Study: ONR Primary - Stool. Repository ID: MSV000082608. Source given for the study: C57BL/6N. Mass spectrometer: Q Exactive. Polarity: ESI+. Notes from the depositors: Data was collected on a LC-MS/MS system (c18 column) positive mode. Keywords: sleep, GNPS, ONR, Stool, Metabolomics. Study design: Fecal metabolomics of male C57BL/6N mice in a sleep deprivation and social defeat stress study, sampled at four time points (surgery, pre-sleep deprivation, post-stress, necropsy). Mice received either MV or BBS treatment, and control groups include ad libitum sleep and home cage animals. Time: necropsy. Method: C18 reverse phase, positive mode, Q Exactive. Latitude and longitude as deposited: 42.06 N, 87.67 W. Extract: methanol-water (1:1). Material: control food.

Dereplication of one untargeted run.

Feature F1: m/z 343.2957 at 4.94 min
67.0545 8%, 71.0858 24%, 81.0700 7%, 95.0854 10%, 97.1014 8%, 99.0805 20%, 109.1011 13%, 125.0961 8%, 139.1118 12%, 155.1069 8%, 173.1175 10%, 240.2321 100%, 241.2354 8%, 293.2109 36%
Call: Fragment formulas: 240.2321 C15H30NO+, 139.1118 C9H15O+, 109.1011 C8H13+, 99.0805 C6H11O+, 95.0854 C7H11+, 71.0858 C5H11+. Ion formula C19H39N2O3+; adduct and structure open.

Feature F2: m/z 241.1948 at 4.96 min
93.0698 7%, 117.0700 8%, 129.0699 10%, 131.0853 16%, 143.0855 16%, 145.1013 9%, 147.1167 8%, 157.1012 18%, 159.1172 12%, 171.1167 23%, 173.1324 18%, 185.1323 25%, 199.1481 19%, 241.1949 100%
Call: Ion formula C18H25+; adduct and structure open.

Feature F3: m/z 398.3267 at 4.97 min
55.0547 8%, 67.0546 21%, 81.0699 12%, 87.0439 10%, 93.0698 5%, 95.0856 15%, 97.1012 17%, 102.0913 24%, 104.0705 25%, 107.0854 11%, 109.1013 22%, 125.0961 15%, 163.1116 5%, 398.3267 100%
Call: Ion formula C23H44NO4+; adduct and structure open.

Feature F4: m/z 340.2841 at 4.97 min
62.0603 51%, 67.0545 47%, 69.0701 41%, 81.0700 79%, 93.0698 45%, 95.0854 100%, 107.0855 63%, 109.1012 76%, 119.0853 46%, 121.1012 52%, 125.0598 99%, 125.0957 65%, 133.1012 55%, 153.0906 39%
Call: Ion formula C20H38NO3+; adduct and structure open.

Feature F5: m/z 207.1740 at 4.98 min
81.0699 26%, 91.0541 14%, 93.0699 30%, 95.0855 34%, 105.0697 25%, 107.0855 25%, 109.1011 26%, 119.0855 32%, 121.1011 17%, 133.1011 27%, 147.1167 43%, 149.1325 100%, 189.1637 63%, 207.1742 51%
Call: Ion formula C14H23O+; adduct and structure open.
Structure candidates for C14H22O [M+H]+, most likely first: alpha-Irone, CC(=O)C=CC1C(C)=CCC(C)C1(C)C, p=0.10; not listed, p=0.90
